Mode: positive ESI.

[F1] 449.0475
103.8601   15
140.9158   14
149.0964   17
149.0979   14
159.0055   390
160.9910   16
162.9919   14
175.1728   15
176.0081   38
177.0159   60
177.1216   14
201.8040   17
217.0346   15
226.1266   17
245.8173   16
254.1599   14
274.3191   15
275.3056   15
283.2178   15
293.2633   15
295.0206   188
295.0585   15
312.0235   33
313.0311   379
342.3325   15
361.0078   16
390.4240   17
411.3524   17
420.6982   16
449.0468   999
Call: Ion C21H14NaO10+, likely [M+Na]+ of C21H14O10; structure open.
Peak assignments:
- 159.0055 C7H4NaO3+
- 177.0159 C7H6NaO4+
- 295.0206 C14H8NaO6+ (loss of C7H6O4)
- 313.0311 C14H10NaO7+ (loss of C7H4O3)
- 449.0468 C21H14NaO10+ (precursor)

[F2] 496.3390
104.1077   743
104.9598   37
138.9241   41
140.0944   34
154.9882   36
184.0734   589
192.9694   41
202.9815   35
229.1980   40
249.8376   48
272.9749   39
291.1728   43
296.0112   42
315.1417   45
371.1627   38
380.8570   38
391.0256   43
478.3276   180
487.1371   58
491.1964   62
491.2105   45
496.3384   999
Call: LPC 16:0, C24H50NO7P, [M+H]+; lysophosphatidylcholine by its class-specific fragments.
Peak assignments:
- 104.1077 C5H14NO+
- 184.0734 C5H15NO4P+
- 291.1728 C14H28O4P+
- 496.3384 C24H51NO7P+ (precursor)

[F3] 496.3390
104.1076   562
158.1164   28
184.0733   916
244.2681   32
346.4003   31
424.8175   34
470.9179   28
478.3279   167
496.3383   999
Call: lysophosphatidylcholine; LPC 16:0; C24H50NO7P; [M+H]+.
Peak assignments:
- 104.1076 C5H14NO+
- 184.0733 C5H15NO4P+
- 478.3279 C24H49NO6P+ (loss of H2O)
- 496.3383 C24H51NO7P+ (precursor)

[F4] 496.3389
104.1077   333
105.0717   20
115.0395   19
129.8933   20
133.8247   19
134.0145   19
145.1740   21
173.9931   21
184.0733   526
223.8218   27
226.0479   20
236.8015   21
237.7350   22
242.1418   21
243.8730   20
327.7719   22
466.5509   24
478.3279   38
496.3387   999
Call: Level 3: LPC 16:0 | C24H50NO7P | [M+H]+.
Peak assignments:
- 104.1077 C5H14NO+
- 184.0733 C5H15NO4P+
- 478.3279 C24H49NO6P+ (loss of H2O)
- 496.3387 C24H51NO7P+ (precursor)

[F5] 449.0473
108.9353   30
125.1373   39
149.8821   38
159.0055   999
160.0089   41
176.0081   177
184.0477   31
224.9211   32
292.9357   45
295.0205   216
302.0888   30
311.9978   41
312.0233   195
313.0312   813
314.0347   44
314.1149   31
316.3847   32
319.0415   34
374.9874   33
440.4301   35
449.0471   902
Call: Ion C21H14NaO10+, likely [M+Na]+ of C21H14O10; structure open. Likely class: Depsides and depsidones.
Peak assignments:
- 159.0055 C7H4NaO3+
- 176.0081 C7H5NaO4+•
- 295.0205 C14H8NaO6+ (loss of C7H6O4)
- 312.0233 C14H9NaO7+•
- 313.0312 C14H10NaO7+ (loss of C7H4O3)
- 449.0471 C21H14NaO10+ (precursor)

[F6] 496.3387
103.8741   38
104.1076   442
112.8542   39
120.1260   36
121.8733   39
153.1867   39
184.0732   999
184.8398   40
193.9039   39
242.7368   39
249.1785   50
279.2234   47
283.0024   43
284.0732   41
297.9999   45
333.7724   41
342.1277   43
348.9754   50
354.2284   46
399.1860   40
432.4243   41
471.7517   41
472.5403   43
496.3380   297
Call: LPC 16:0, C24H50NO7P, [M+H]+; lysophosphatidylcholine by its class-specific fragments. Branching and the place of the chain on the backbone are not determined.
Peak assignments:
- 104.1076 C5H14NO+
- 184.0732 C5H15NO4P+
- 496.3380 C24H51NO7P+ (precursor)

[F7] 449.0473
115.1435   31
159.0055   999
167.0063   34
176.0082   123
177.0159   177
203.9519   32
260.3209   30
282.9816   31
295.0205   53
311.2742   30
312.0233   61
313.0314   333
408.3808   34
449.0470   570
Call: Ion C21H14NaO10+, likely [M+Na]+ of C21H14O10; structure open.
Peak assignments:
- 159.0055 C7H4NaO3+
- 176.0082 C7H5NaO4+•
- 177.0159 C7H6NaO4+
- 295.0205 C14H8NaO6+ (loss of C7H6O4)
- 313.0314 C14H10NaO7+ (loss of C7H4O3)
- 449.0470 C21H14NaO10+ (precursor)

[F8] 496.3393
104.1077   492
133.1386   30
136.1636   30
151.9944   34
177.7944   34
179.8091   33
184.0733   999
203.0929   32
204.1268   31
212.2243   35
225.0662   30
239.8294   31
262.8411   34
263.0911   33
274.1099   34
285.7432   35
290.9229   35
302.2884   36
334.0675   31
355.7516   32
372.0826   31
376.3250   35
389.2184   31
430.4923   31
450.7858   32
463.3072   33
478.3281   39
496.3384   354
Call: Lipid: LPC 16:0 (C24H50NO7P, [M+H]+).
Peak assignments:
- 104.1077 C5H14NO+
- 184.0733 C5H15NO4P+
- 496.3384 C24H51NO7P+ (precursor)

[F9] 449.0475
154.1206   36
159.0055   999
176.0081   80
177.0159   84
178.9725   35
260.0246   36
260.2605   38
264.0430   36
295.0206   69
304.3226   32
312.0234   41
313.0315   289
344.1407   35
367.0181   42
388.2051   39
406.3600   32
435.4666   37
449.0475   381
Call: Ion C21H14NaO10+, likely [M+Na]+ of C21H14O10; structure open.
Peak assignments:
- 159.0055 C7H4NaO3+
- 177.0159 C7H6NaO4+
- 295.0206 C14H8NaO6+ (loss of C7H6O4)
- 313.0315 C14H10NaO7+ (loss of C7H4O3)
- 449.0475 C21H14NaO10+ (precursor)

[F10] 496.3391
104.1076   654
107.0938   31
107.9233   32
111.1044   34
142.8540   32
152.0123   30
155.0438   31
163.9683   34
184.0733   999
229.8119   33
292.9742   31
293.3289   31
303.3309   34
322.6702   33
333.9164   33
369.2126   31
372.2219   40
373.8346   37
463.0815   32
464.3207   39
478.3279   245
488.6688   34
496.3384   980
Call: Level 3: LPC 16:0 | C24H50NO7P | [M+H]+.
Peak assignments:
- 104.1076 C5H14NO+
- 184.0733 C5H15NO4P+
- 478.3279 C24H49NO6P+ (loss of H2O)
- 496.3384 C24H51NO7P+ (precursor)

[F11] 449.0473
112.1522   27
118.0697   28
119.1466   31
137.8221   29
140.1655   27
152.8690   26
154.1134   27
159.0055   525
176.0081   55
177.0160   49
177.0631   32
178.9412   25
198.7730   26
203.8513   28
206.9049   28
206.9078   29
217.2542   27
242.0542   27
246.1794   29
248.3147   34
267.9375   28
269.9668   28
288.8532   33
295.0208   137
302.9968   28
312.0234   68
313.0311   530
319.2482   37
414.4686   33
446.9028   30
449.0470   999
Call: Ion C21H14NaO10+, likely [M+Na]+ of C21H14O10; structure open.
Peak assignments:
- 159.0055 C7H4NaO3+
- 176.0081 C7H5NaO4+•
- 177.0160 C7H6NaO4+
- 295.0208 C14H8NaO6+ (loss of C7H6O4)
- 312.0234 C14H9NaO7+•
- 313.0311 C14H10NaO7+ (loss of C7H4O3)
- 449.0470 C21H14NaO10+ (precursor)

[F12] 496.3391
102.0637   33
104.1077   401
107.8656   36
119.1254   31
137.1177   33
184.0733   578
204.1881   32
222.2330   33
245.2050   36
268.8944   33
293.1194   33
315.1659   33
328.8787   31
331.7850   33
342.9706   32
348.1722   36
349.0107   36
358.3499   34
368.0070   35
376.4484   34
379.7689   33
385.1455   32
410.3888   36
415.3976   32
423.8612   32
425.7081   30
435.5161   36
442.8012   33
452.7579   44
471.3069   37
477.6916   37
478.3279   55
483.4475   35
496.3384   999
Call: lysophosphatidylcholine; LPC 16:0; C24H50NO7P; [M+H]+.
Peak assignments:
- 104.1077 C5H14NO+
- 184.0733 C5H15NO4P+
- 478.3279 C24H49NO6P+ (loss of H2O)
- 496.3384 C24H51NO7P+ (precursor)

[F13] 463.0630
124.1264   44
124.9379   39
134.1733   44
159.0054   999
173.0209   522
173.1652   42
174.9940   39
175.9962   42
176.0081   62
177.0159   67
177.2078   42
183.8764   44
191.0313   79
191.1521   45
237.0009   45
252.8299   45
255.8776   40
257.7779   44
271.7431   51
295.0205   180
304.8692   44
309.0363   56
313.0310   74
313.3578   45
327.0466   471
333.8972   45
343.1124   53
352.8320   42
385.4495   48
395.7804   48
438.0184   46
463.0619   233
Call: Ion C22H16NaO10+, likely [M+Na]+ of C22H16O10; structure open.
Peak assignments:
- 159.0054 C7H4NaO3+
- 173.0209 C8H6NaO3+
- 177.0159 C7H6NaO4+
- 191.0313 C8H8NaO4+
- 237.0009 C8H6NaO7+
- 295.0205 C14H8NaO6+ (loss of C8H8O4)
- 309.0363 C15H10NaO6+ (loss of C7H6O4)
- 313.0310 C14H10NaO7+ (loss of C8H6O3)
- 327.0466 C15H12NaO7+ (loss of C7H4O3)
- 463.0619 C22H16NaO10+ (precursor)

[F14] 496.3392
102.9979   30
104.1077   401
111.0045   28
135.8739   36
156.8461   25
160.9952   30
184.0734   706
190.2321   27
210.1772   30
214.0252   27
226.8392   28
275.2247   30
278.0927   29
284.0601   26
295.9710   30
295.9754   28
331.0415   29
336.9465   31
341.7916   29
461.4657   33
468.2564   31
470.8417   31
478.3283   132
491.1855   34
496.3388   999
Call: lysophosphatidylcholine; LPC 16:0; C24H50NO7P; [M+H]+. The spectrum gives chain length, not branching or attachment site.
Peak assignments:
- 104.1077 C5H14NO+
- 184.0734 C5H15NO4P+
- 478.3283 C24H49NO6P+ (loss of H2O)
- 496.3388 C24H51NO7P+ (precursor)

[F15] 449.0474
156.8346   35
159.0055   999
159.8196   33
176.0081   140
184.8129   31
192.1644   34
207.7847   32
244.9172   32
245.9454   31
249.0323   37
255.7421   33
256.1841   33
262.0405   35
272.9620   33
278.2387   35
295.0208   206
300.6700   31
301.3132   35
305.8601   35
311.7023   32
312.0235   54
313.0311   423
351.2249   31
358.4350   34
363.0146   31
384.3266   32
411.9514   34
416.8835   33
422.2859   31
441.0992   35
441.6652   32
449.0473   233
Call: Ion C21H14NaO10+, likely [M+Na]+ of C21H14O10; structure open.
Peak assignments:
- 159.0055 C7H4NaO3+
- 176.0081 C7H5NaO4+•
- 295.0208 C14H8NaO6+ (loss of C7H6O4)
- 313.0311 C14H10NaO7+ (loss of C7H4O3)
- 449.0473 C21H14NaO10+ (precursor)

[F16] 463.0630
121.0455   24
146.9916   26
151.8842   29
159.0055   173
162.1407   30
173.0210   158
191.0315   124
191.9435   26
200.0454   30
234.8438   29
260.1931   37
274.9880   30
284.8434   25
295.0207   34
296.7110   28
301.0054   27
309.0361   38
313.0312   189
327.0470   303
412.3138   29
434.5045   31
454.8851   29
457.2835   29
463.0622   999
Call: Ion C22H16NaO10+, likely [M+Na]+ of C22H16O10; structure open.
Peak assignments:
- 146.9916 C4H3O6+
- 159.0055 C7H4NaO3+
- 173.0210 C8H6NaO3+
- 191.0315 C8H8NaO4+
- 295.0207 C14H8NaO6+ (loss of C8H8O4)
- 309.0361 C15H10NaO6+ (loss of C7H6O4)
- 313.0312 C14H10NaO7+ (loss of C8H6O3)
- 327.0470 C15H12NaO7+ (loss of C7H4O3)
- 463.0622 C22H16NaO10+ (precursor)

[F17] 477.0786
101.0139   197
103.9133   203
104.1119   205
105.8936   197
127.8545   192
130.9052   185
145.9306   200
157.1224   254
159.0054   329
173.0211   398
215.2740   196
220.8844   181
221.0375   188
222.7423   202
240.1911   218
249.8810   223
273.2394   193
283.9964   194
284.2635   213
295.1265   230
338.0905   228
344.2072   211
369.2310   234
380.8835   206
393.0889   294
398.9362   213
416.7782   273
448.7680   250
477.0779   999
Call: Unknown.

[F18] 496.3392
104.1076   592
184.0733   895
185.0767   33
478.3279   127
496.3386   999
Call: Lipid: LPC 16:0 (C24H50NO7P, [M+H]+).
Peak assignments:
- 104.1076 C5H14NO+
- 184.0733 C5H15NO4P+
- 478.3279 C24H49NO6P+ (loss of H2O)
- 496.3386 C24H51NO7P+ (precursor)

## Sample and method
Source: Bathymodiolus puteoserpentis
Sample metadata: method: AP-MALDI imaging, DHB matrix, positive mode
Title: MetaboLights MTBLS805 - GNPS Spatial metabolomics of in situ, host-microbe interactions (On-tissue MALDI imaging MS/MS assay)
